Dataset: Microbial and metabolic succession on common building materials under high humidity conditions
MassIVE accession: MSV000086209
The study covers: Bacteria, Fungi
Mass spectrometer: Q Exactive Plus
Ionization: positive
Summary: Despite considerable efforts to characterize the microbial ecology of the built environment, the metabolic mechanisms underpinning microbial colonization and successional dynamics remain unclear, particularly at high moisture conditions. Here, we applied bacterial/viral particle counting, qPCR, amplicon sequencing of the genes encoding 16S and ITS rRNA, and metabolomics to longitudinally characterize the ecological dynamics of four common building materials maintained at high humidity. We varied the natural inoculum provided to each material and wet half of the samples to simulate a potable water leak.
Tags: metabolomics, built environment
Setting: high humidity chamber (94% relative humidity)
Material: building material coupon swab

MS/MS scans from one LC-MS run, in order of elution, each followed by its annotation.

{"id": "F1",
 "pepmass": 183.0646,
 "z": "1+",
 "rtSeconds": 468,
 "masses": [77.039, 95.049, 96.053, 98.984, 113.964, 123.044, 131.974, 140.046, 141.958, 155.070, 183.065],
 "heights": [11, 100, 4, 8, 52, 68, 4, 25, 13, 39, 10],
 "assignment": ["C6H5+ loss of C3H6O4", "C6H7O+ loss of C3H4O3", "", "", "", "C7H7O2+ loss of C2H4O2", "", "C7H8O3+•", "", "C8H11O3+ loss of CO", "C9H11O4+ precursor"]}
Interpretation: Ion C9H11O4+, likely [M+H]+ of C9H10O4; structure open.
Possible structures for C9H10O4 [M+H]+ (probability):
- Syringaldehyde, COc1cc(C=O)cc(OC)c1O, p=0.38
- other, p=0.62

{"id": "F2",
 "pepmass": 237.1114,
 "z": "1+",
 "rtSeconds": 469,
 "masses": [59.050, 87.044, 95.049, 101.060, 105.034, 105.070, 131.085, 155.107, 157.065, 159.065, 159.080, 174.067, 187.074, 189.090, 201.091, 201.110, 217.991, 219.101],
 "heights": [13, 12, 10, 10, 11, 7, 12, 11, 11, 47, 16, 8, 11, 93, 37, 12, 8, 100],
 "assignment": ["C3H7O+ loss of C10H10O3", "C4H7O2+ loss of C9H10O2", "C6H7O+ loss of C7H10O3", "C5H9O2+ loss of C8H8O2", "C7H5O+ loss of C6H12O3", "C8H9+ loss of C5H8O4", "C10H11+ loss of C3H6O4", "C9H15O2+ loss of C4H2O2", "C11H9O+ loss of C2H8O3", "C7H11O4+ loss of C6H6", "C11H11O+ loss of C2H6O3", "", "", "C12H13O2+ loss of CH4O2", "C13H13O2+ loss of 2 H2O", "", "", "C13H15O3+ loss of H2O"]}
Interpretation: Composition C13H17O4+; not identified further. This ion alone may not settle the call.

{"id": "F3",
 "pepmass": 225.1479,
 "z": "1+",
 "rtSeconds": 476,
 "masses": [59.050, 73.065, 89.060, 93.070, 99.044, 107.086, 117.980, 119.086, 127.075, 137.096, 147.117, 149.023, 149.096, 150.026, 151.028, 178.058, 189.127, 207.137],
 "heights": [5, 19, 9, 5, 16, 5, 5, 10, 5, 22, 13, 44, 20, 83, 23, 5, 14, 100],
 "assignment": ["C3H7O+ loss of C10H14O2", "C4H9O+ loss of C9H12O2", "", "C7H9+ loss of C6H12O3", "C5H7O2+ loss of C8H14O", "C8H11+ loss of C5H10O3", "", "C9H11+ loss of C4H10O3", "C7H11O2+ loss of C6H10O", "C9H13O+ loss of C4H8O2", "C11H15+ loss of C2H6O3", "", "C10H13O+ loss of C3H8O2", "", "", "", "C13H17O+ loss of 2 H2O", "C13H19O2+ loss of H2O"]}
Interpretation: Ion C13H21O3+, likely [M+H]+ of C13H20O3; structure open.

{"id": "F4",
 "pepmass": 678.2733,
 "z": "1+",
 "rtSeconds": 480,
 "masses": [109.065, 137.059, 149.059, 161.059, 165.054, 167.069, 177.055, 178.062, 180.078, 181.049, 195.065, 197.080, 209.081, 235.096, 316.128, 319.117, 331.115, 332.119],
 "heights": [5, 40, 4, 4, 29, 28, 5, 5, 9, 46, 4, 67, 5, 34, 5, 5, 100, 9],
 "assignment": ["C7H9O+", "C8H9O2+", "C9H9O2+", "C10H9O2+", "C9H9O3+", "C9H11O3+", "C10H9O3+", "", "", "C9H9O4+", "C10H11O4+", "C10H13O4+", "C11H13O4+", "C13H15O4+", "", "C17H19O6+", "C18H19O6+", ""]}
Interpretation: Ion C33H44NO14+, likely [M+NH4]+ of C33H40O14; structure open.

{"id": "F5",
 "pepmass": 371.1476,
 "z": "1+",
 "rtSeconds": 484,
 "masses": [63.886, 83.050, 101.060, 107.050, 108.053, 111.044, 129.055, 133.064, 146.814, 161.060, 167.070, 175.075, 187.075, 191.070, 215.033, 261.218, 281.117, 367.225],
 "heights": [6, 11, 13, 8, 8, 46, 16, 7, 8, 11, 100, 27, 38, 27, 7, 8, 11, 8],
 "assignment": ["", "C5H7O+", "C5H9O2+", "C7H7O+", "", "C6H7O2+", "C6H9O3+", "C9H9O+", "", "C10H9O2+", "C9H11O3+", "C11H11O2+ loss of C10H12O4", "C12H11O2+ loss of C9H12O4", "C11H11O3+ loss of C10H12O3", "C12H7O4+ loss of C9H16O2", "", "C18H17O3+ loss of C3H6O3", ""]}
Interpretation: Best ion formula, uncertain: C21H23O6+.

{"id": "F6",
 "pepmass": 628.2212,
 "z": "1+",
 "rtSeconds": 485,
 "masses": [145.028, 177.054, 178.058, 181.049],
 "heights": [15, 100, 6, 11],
 "assignment": ["C9H5O2+", "C10H9O3+", "", "C9H9O4+"]}
Interpretation: Ion C28H38NO15+, likely [M+NH4]+ of C28H34O15; structure open.

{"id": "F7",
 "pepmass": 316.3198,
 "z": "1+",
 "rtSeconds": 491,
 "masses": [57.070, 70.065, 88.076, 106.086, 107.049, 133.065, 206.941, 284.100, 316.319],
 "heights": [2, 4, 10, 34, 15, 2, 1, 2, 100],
 "assignment": ["C4H9+", "", "", "", "", "", "", "", "C19H42NO2+ precursor"]}
Interpretation: Composition C19H42NO2+; not identified further.

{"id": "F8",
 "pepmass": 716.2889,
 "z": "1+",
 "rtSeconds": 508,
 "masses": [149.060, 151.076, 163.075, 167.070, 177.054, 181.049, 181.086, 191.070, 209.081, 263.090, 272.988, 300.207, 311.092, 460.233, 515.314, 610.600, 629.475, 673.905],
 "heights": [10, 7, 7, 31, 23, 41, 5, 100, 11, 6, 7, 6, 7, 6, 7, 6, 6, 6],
 "assignment": ["C9H9O2+", "C9H11O2+", "C10H11O2+", "C9H11O3+", "C10H9O3+", "C9H9O4+", "C10H13O3+", "C11H11O3+", "C11H13O4+", "C14H15O5+", "C9H5O10+", "", "C18H15O5+", "C25H34NO7+", "", "", "", ""]}
Interpretation: Ion C36H46NO14+, likely [M+NH4]+ of C36H42O14; structure open.

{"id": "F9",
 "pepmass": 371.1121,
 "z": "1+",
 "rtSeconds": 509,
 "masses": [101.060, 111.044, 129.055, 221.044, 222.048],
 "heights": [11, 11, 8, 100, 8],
 "assignment": ["C5H9O2+", "C6H7O2+", "C6H9O3+", "C11H9O5+ loss of C9H10O2", ""]}
Interpretation: Formula C20H18O7 ([M+H]+), rings plus double bonds: 12. No structure assigned.

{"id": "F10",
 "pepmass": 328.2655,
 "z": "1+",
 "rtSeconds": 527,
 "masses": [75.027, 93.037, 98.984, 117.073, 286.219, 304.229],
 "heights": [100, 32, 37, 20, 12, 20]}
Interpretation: Not annotated.

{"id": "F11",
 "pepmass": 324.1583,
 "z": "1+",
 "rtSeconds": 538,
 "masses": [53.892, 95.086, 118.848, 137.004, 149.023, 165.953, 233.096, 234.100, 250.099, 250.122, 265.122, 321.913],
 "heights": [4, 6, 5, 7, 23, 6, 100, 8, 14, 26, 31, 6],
 "assignment": ["", "C7H11+", "", "", "C8H5O3+ loss of C12H17N", "", "C17H13O+ loss of C3H9NO2", "", "C17H14O2+•", "C17H16NO+ loss of C3H6O2", "C18H17O2+ loss of C2H5NO", ""]}
Interpretation: Ion C20H22NO3+, likely [M+H]+ of C20H21NO3; structure open.
Possible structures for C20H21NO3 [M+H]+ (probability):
- N-Acetylnornuciferine, COc1cc2c3c(c1OC)-c1ccccc1CC3N(C(C)=O)CC2, p=0.36
- N-[2-(3,4-dimethoxyphenanthren-1-yl)ethyl]acetamide, COc1cc(CCNC(C)=O)c2ccc3ccccc3c2c1OC, p=0.04
- other, p=0.60

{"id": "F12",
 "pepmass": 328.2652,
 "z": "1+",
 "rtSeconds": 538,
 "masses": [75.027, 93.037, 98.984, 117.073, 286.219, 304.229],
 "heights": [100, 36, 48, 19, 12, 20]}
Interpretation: No annotation.

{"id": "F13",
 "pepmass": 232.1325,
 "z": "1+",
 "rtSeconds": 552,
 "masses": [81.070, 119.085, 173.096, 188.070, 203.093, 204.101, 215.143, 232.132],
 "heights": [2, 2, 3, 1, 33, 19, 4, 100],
 "assignment": ["C6H9+ loss of C8H9NO2", "C9H11+ loss of C5H7NO2", "C12H13O+ loss of C2H5NO", "C11H10NO2+ loss of C3H8", "C12H13NO2+•", "C12H14NO2+ loss of C2H4", "", "C14H18NO2+ precursor"]}
Interpretation: Ion C14H18NO2+, likely [M+H]+ of C14H17NO2; structure open.
Possible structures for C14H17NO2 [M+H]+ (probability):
- 7-Diethylamino-4-methylcoumarin, CCN(CC)c1ccc2c(C)cc(=O)oc2c1, p=0.29
- other, p=0.71

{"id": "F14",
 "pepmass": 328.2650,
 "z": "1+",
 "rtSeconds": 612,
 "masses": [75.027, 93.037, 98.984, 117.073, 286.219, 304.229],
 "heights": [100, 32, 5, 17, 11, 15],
 "assignment": ["C3H7S+", "C3H9OS+", "", "C6H13S+", "C16H32NOS+ loss of C3H6", ""]}
Interpretation: Best formula C19H37NOS as [M+H]+; not identified further.

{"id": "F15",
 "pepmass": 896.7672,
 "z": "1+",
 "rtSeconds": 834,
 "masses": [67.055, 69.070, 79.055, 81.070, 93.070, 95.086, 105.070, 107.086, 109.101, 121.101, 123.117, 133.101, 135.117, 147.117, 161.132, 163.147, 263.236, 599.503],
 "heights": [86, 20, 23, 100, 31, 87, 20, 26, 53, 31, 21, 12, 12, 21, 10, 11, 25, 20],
 "assignment": ["C5H7+", "C5H9+", "C6H7+", "C6H9+", "C7H9+", "C7H11+", "C8H9+", "C8H11+", "C8H13+", "C9H13+", "C9H15+", "C10H13+", "C10H15+", "C11H15+", "C12H17+", "C12H19+", "C18H31O+", "C39H67O4+"]}
Interpretation: Level 3: TG 54:6 | C57H98O6 | [M+NH4]+.

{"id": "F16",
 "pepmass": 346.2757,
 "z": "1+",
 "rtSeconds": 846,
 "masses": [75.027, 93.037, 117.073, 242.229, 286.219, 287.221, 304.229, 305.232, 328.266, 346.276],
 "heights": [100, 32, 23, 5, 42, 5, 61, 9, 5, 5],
 "assignment": ["C3H7S+", "C3H9OS+", "C6H13S+", "", "C16H32NOS+ loss of C3H8O", "", "C16H34NO2S+ loss of C3H6", "", "C19H38NOS+ loss of H2O", "C19H40NO2S+ precursor"]}
Interpretation: C19H40NO2S+ fits the precursor and fragments; [M+H]+ of C19H39NO2S. Structure not assigned.
